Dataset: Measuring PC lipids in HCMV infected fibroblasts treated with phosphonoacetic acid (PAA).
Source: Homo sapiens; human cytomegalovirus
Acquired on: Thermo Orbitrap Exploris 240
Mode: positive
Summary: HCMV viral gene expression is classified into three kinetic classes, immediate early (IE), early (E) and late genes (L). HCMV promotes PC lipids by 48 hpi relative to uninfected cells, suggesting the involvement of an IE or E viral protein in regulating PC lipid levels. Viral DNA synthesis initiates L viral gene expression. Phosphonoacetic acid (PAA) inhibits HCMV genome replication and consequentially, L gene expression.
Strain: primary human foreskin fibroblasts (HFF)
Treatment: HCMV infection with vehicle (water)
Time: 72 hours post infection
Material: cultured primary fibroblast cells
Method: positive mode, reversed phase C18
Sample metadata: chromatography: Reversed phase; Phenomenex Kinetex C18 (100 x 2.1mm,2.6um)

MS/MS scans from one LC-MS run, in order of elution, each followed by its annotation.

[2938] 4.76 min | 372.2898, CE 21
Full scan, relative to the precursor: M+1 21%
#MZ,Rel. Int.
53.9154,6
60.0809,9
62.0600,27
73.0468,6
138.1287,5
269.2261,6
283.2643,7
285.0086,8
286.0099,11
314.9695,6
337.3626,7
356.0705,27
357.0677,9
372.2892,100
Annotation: Lipid: NAE 22:6 (C24H37NO2, [M+H]+).
Fragment ions: 62.0600 C2H8NO+ | 138.1287 C9H16N+ | 269.2261 C20H29+ | 372.2892 C24H38NO2+ (precursor)

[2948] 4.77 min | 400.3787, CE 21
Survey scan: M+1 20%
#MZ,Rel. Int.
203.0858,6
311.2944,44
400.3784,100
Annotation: Ion formula C24H50NO3+; adduct and structure open. Estimated probability 0.94.
Fragment ions: 311.2944 C20H39O2+ (loss of C4H11NO) | 400.3784 C24H50NO3+ (precursor)

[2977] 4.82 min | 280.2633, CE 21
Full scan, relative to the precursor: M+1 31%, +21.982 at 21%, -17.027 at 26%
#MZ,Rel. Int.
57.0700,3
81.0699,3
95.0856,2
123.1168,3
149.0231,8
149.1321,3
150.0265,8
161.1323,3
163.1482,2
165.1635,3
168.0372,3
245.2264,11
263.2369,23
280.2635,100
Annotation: Ion formula C18H34NO+; adduct and structure open. Estimated probability 0.96.
Fragment ions: 57.0700 C4H9+ | 81.0699 C6H9+ | 95.0856 C7H11+ | 123.1168 C9H15+ | 149.1321 C11H17+ | 163.1482 C12H19+ | 165.1635 C12H21+ | 245.2264 C18H29+ (loss of H2O + NH3) | 263.2369 C18H31O+ (loss of NH3) | 280.2635 C18H34NO+ (precursor)

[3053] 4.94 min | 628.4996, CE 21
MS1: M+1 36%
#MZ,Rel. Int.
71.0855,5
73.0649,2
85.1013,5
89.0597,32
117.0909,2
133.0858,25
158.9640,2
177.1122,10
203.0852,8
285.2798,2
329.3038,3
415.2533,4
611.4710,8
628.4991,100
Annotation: Ion formula C32H70NO10+; adduct and structure open. Class: Organooxygen compounds. Estimated probability 0.99.
Fragment ions: 71.0855 C5H11+ | 73.0649 C4H9O+ | 85.1013 C6H13+ | 89.0597 C4H9O2+ | 117.0909 C6H13O2+ | 133.0858 C6H13O3+ | 177.1122 C8H17O4+ | 415.2533 C18H39O10+ | 611.4710 C32H67O10+ (loss of NH3) | 628.4991 C32H70NO10+ (precursor)

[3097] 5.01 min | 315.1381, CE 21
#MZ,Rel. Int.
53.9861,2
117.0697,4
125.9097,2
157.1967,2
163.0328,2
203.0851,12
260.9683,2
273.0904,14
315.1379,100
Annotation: Ion formula C22H19O2+; adduct and structure open. Estimated probability 0.91.
Fragment ions: 117.0697 C9H9+ | 203.0851 C16H11+ | 273.0904 C19H13O2+ (loss of C3H6) | 315.1379 C22H19O2+ (precursor)

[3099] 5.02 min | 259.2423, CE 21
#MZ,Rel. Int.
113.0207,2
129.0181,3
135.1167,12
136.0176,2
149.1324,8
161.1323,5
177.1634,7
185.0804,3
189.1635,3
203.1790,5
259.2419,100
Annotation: Ion formula C19H31+; adduct and structure open. Estimated probability 1.00.
Fragment ions: 135.1167 C10H15+ | 149.1324 C11H17+ | 161.1323 C12H17+ (loss of C7H14) | 177.1634 C13H21+ (loss of C6H10) | 189.1635 C14H21+ (loss of C5H10) | 203.1790 C15H23+ (loss of C4H8) | 259.2419 C19H31+ (precursor)

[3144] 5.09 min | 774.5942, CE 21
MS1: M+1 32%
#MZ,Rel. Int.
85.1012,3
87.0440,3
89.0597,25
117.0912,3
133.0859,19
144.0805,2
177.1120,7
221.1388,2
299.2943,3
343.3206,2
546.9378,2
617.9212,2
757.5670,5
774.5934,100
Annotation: C39H84NO13+; most likely C39H80O13 as [M+NH4]+. No structure assigned. Class: Organooxygen compounds. Estimated probability 0.96.
Candidates for C39H80O13 [M+NH4]+, with the chance of each: CCCCCCCCCCCCCCCOCCOCCOCCOCCOCCOCCOCCOCCOCCOCCOCCOCCO: 0.49 | not listed: 0.51
Fragment ions: 85.1012 C6H13+ | 87.0440 C4H7O2+ | 89.0597 C4H9O2+ | 117.0912 C6H13O2+ | 133.0859 C6H13O3+ | 177.1120 C8H17O4+ | 221.1388 C10H21O5+ | 299.2943 C19H39O2+ | 343.3206 C21H43O3+ | 757.5670 C39H81O13+ (loss of NH3) | 774.5934 C39H84NO13+ (precursor)

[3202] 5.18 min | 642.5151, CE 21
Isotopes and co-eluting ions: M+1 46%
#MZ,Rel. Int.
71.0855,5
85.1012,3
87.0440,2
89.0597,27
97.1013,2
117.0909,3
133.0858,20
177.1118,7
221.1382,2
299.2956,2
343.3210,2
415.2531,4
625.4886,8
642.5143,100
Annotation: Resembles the [M+NH4]+ spectrum of Polidocanol (CCCCCCCCCCCCOCCOCCOCCOCCOCCOCCOCCOCCOCCO, m/z 600.4681); the precursor differs by +C3H6. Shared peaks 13, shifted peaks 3. Formula C33H68O10, [M+NH4]+. Likely change: C3H6 more (longer chain). The formula is firmer than the structure.
Fragment ions: 71.0855 C5H11+ | 85.1012 C6H13+ | 87.0440 C4H7O2+ | 89.0597 C4H9O2+ | 97.1013 C7H13+ | 117.0909 C6H13O2+ | 133.0858 C6H13O3+ | 177.1118 C8H17O4+ | 221.1382 C10H21O5+ | 343.3210 C21H43O3+ | 415.2531 C18H39O10+ | 625.4886 C33H69O10+ (loss of NH3) | 642.5143 C33H72NO10+ (precursor)

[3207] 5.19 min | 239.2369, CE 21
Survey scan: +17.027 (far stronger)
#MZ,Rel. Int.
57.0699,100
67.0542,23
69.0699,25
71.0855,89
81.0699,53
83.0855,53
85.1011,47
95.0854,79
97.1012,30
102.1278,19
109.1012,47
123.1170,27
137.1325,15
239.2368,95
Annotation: Ion formula C16H31O+; adduct and structure open. Class: Fatty Acyls. Estimated probability 1.00.
Fragment ions: 57.0699 C4H9+ | 67.0542 C5H7+ | 69.0699 C5H9+ | 71.0855 C5H11+ | 81.0699 C6H9+ | 83.0855 C6H11+ | 85.1011 C6H13+ | 95.0854 C7H11+ | 97.1012 C7H13+ | 109.1012 C8H13+ | 123.1170 C9H15+ | 137.1325 C10H17+ | 239.2368 C16H31O+ (precursor)

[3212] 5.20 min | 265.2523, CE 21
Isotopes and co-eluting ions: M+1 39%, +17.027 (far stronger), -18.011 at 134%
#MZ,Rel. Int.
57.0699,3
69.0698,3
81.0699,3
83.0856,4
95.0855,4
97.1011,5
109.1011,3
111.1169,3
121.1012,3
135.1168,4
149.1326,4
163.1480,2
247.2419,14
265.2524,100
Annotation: Ion formula C18H33O+; adduct and structure open. Class: Fatty Acyls. Estimated probability 1.00.
Fragment ions: 57.0699 C4H9+ | 69.0698 C5H9+ | 81.0699 C6H9+ | 83.0856 C6H11+ | 95.0855 C7H11+ | 97.1011 C7H13+ | 109.1011 C8H13+ | 111.1169 C8H15+ | 121.1012 C9H13+ | 135.1168 C10H15+ | 149.1326 C11H17+ | 163.1480 C12H19+ | 247.2419 C18H31+ (loss of H2O) | 265.2524 C18H33O+ (precursor)

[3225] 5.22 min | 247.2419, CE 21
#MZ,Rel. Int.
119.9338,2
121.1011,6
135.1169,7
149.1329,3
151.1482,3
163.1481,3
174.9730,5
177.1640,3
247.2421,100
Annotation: Ion formula C18H31+; adduct and structure open. Estimated probability 0.99.
Fragment ions: 121.1011 C9H13+ | 135.1169 C10H15+ | 149.1329 C11H17+ (loss of C7H14) | 151.1482 C11H19+ (loss of C7H12) | 163.1481 C12H19+ (loss of C6H12) | 177.1640 C13H21+ (loss of C5H10) | 247.2421 C18H31+ (precursor)

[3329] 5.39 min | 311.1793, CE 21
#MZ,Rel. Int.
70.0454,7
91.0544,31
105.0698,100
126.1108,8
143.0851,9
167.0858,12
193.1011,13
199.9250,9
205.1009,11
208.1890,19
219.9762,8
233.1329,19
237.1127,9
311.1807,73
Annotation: Formula only (level 4): ion C24H23+; adduct uncertain.
Fragment ions: 91.0544 C7H7+ | 105.0698 C8H9+ | 143.0851 C11H11+ | 167.0858 C13H11+ | 193.1011 C15H13+ | 205.1009 C16H13+ | 233.1329 C18H17+ (loss of C6H6) | 311.1807 C24H23+ (precursor)
